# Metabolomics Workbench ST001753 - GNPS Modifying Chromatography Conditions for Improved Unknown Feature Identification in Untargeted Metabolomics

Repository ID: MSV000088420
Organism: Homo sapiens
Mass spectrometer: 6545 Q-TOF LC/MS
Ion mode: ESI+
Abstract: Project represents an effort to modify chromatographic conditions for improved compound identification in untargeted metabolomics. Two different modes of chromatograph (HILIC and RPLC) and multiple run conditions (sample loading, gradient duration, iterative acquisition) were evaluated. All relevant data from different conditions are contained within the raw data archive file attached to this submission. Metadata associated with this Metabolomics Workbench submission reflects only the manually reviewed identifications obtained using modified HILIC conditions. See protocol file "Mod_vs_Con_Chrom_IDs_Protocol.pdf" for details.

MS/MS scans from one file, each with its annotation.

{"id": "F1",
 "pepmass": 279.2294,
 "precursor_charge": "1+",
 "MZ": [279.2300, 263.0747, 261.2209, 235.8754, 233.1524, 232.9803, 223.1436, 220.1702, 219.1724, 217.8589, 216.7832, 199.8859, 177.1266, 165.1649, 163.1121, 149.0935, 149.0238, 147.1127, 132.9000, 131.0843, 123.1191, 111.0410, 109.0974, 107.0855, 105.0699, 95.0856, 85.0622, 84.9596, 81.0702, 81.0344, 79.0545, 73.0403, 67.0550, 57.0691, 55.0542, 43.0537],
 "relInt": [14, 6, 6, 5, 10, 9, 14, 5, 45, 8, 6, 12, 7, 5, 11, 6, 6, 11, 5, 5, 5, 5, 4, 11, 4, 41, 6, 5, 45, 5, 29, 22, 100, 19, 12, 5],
 "assignment": ["precursor", "", "C18H29O+ (H2O lost)", "", "", "", "", "", "C15H23O+ (C3H8O lost)", "", "", "", "C12H17O+", "", "C11H15O+", "", "", "", "", "C10H11+", "", "", "", "C8H11+", "C8H9+", "C7H11+", "", "", "C6H9+", "", "C6H7+", "", "C5H7+", "C4H9+", "C4H7+", "C3H7+"]}
Assignment: Ion formula C18H31O2+; adduct and structure open. Likely class: Fatty Acyls.

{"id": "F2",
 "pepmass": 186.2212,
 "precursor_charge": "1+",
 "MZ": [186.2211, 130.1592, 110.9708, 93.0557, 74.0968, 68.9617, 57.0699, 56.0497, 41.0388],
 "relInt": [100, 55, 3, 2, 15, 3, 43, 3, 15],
 "assignment": ["precursor", "C8H20N+ (C4H8 lost)", "", "", "C4H12N+", "", "C4H9+", "", "C3H5+"]}
Assignment: Ion formula C12H28N+; adduct and structure open. Likely class: Organonitrogen compounds.

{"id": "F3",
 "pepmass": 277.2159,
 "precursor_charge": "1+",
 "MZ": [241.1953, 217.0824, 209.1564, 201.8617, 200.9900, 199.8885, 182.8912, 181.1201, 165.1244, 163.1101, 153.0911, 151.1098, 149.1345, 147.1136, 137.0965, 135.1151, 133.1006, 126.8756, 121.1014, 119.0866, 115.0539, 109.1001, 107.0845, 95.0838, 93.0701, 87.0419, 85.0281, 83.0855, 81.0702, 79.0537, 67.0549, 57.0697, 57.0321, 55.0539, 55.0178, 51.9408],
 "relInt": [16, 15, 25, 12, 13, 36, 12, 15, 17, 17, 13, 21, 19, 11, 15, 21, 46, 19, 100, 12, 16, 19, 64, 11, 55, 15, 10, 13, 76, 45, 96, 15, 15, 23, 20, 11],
 "assignment": ["C18H25+ (2 H2O lost)", "", "", "", "", "", "", "", "", "", "C9H13O2+", "", "", "", "C9H13O+", "", "C10H13+", "", "C9H13+", "", "C9H7+", "C8H13+", "C8H11+", "", "C7H9+", "", "C4H5O2+", "C6H11+", "C6H9+", "C6H7+", "C5H7+", "C4H9+", "", "C4H7+", "C3H3O+", ""]}
Assignment: Ion formula C18H29O2+; adduct and structure open.

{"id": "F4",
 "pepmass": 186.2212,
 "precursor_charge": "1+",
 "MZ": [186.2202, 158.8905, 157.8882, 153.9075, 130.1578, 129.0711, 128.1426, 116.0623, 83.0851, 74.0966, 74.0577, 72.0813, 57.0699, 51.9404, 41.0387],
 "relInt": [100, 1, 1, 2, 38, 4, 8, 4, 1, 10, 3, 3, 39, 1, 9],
 "assignment": ["precursor", "", "", "", "C8H20N+ (C4H8 lost)", "", "C8H18N+ (C4H10 lost)", "", "", "C4H12N+", "", "C4H10N+", "C4H9+", "", "C3H5+"]}
Assignment: Ion formula C12H28N+; adduct and structure open. Likely class: Organonitrogen compounds.

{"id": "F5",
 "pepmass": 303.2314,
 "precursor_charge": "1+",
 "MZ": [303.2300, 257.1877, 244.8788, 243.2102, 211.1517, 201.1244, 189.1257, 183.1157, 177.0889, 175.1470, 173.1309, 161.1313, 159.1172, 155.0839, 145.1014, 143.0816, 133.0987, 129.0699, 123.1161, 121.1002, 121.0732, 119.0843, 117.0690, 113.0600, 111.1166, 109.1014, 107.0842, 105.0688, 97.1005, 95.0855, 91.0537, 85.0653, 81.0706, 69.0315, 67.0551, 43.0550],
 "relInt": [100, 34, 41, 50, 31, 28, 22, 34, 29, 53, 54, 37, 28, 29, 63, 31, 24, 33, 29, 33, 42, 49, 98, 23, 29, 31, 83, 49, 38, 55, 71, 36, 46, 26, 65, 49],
 "assignment": ["precursor", "C18H25O+ (C2H6O lost)", "", "C18H27+ (C2H4O2 lost)", "", "", "", "", "", "C13H19+", "", "C12H17+", "C12H15+", "", "C11H13+", "", "", "C10H9+", "C9H15+", "C9H13+", "", "C9H11+", "C9H9+", "C6H9O2+", "C8H15+", "C8H13+", "", "C8H9+", "C7H13+", "C7H11+", "C7H7+", "C5H9O+", "C6H9+", "", "", "C3H7+"]}
Assignment: Ion formula C20H31O2+; adduct and structure open.

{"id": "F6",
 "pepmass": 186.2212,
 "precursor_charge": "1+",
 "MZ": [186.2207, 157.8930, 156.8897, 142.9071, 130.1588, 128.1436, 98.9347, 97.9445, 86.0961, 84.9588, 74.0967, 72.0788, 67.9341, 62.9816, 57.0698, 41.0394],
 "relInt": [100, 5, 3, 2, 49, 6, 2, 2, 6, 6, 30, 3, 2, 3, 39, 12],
 "assignment": ["precursor", "", "", "", "C8H20N+ (C4H8 lost)", "C8H18N+ (C4H10 lost)", "", "", "C5H12N+", "", "C4H12N+", "", "", "", "C4H9+", "C3H5+"]}
Assignment: Ion formula C12H28N+; adduct and structure open.

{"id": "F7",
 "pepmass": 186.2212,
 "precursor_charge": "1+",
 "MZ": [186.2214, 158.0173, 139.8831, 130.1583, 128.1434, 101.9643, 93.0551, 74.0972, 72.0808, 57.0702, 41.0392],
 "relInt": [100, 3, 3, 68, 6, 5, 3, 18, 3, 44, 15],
 "assignment": ["precursor", "", "", "C8H20N+ (C4H8 lost)", "C8H18N+ (C4H10 lost)", "", "", "C4H12N+", "C4H10N+", "C4H9+", "C3H5+"]}
Assignment: Ion formula C12H28N+; adduct and structure open. Likely class: Organonitrogen compounds.

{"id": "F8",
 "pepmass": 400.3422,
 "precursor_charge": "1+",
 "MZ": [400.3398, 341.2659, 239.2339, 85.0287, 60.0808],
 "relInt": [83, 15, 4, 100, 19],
 "assignment": ["precursor", "C20H37O4+ (C3H9N lost)", "", "C4H5O2+", "C3H10N+"]}
Assignment: Ion formula C23H46NO4+; adduct and structure open.

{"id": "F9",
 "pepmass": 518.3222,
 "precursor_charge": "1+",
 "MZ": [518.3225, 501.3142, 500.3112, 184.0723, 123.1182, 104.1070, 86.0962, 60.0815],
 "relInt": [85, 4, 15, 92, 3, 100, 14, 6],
 "assignment": ["precursor", "", "C26H47NO6P+ (H2O lost)", "C5H15NO4P+", "", "C5H14NO+", "C5H12N+", "C3H10N+"]}
Assignment: lysophosphatidylcholine; LPC 18:3; C26H48NO7P; [M+H]+. The chain is known only by its carbons and double bonds.

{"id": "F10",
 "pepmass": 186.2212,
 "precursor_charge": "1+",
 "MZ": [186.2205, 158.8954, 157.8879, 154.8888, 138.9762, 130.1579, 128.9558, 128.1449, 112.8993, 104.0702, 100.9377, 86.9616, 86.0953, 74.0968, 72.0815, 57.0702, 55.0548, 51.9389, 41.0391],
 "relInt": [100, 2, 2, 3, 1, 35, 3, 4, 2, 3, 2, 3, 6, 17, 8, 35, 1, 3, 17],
 "assignment": ["precursor", "", "", "", "", "C8H20N+ (C4H8 lost)", "", "", "", "", "", "", "C5H12N+", "C4H12N+", "C4H10N+", "C4H9+", "", "", "C3H5+"]}
Assignment: Ion formula C12H28N+; adduct and structure open. Likely class: Organonitrogen compounds.

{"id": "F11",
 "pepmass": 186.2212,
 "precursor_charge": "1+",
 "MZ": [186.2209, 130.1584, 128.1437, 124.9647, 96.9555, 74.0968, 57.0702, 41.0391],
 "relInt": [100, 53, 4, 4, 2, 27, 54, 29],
 "assignment": ["precursor", "C8H20N+ (C4H8 lost)", "C8H18N+ (C4H10 lost)", "", "", "C4H12N+", "C4H9+", "C3H5+"]}
Assignment: Ion formula C12H28N+; adduct and structure open. Likely class: Organonitrogen compounds.

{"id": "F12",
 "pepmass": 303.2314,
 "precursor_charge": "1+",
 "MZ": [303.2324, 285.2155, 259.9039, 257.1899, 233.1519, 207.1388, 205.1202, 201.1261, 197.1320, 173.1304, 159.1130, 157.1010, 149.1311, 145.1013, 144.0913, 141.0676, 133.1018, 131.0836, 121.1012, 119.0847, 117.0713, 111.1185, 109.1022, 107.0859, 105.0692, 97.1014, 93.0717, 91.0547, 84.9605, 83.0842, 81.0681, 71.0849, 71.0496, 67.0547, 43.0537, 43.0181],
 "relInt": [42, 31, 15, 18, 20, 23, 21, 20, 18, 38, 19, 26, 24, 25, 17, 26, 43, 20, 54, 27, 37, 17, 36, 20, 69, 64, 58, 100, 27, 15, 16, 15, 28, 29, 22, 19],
 "assignment": ["precursor", "", "", "C18H25O+ (C2H6O lost)", "C15H21O2+ (C5H10 lost)", "C13H19O2+ (C7H12 lost)", "", "C14H17O+", "", "", "", "C12H13+", "C11H17+", "C11H13+", "", "", "C10H13+", "", "C9H13+", "C9H11+", "", "", "", "C8H11+", "C8H9+", "C7H13+", "", "C7H7+", "", "", "", "C5H11+", "C4H7O+", "C5H7+", "C3H7+", "C2H3O+"]}
Assignment: Ion formula C20H31O2+; adduct and structure open.

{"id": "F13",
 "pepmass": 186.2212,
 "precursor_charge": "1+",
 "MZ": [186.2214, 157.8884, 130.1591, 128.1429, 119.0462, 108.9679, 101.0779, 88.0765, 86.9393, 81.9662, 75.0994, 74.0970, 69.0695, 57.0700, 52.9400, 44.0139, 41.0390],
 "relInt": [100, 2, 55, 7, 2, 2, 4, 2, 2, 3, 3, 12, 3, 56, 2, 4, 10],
 "assignment": ["precursor", "", "C8H20N+ (C4H8 lost)", "C8H18N+ (C4H10 lost)", "", "", "", "", "", "", "", "C4H12N+", "C5H9+", "C4H9+", "", "", "C3H5+"]}
Assignment: Ion formula C12H28N+; adduct and structure open. Likely class: Organonitrogen compounds.

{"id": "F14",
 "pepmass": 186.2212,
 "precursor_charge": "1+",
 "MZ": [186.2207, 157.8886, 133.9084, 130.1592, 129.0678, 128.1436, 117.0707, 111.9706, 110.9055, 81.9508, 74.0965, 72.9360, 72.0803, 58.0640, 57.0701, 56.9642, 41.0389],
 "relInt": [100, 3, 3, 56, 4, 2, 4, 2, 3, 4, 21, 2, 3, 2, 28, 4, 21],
 "assignment": ["precursor", "", "", "C8H20N+ (C4H8 lost)", "", "", "", "", "", "", "C4H12N+", "", "C4H10N+", "C3H8N+", "C4H9+", "", "C3H5+"]}
Assignment: Ion formula C12H28N+; adduct and structure open. Likely class: Organonitrogen compounds.

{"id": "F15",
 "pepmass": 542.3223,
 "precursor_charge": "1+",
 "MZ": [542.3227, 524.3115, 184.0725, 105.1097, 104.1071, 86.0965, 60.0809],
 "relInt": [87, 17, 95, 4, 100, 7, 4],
 "assignment": ["precursor", "C28H47NO6P+ (H2O lost)", "C5H15NO4P+", "", "C5H14NO+", "C5H12N+", ""]}
Assignment: Lipid: LPC 20:5 (C28H48NO7P, [M+H]+). The chain is known only by its carbons and double bonds.

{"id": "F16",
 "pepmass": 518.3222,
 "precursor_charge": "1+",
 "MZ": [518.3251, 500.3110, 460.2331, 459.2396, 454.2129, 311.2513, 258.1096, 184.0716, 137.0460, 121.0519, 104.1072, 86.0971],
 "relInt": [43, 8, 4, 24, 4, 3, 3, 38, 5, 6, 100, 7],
 "assignment": ["precursor", "C26H47NO6P+ (H2O lost)", "", "", "", "", "", "C9H12O4+•", "", "", "C5H14NO+", "C5H12N+"]}
Assignment: [M+H]+ of LPC 18:3, C26H48NO7P (rule-based lipid annotation). Double-bond position and branching are not determined.

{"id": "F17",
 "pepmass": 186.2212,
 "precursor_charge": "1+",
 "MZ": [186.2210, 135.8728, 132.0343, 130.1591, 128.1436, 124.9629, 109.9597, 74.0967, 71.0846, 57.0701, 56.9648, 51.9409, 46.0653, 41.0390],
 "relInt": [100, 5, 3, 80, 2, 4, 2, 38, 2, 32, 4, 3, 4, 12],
 "assignment": ["precursor", "", "", "C8H20N+ (C4H8 lost)", "", "", "", "C4H12N+", "", "C4H9+", "", "", "C2H8N+", "C3H5+"]}
Assignment: Ion formula C12H28N+; adduct and structure open. Likely class: Organonitrogen compounds.

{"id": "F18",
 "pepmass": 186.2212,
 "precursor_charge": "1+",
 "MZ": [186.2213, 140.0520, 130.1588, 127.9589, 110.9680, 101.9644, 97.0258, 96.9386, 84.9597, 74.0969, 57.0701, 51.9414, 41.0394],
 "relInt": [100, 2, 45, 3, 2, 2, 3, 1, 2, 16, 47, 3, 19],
 "assignment": ["precursor", "", "C8H20N+ (C4H8 lost)", "", "", "", "", "", "", "C4H12N+", "C4H9+", "", "C3H5+"]}
Assignment: Ion formula C12H28N+; adduct and structure open. Likely class: Organonitrogen compounds.
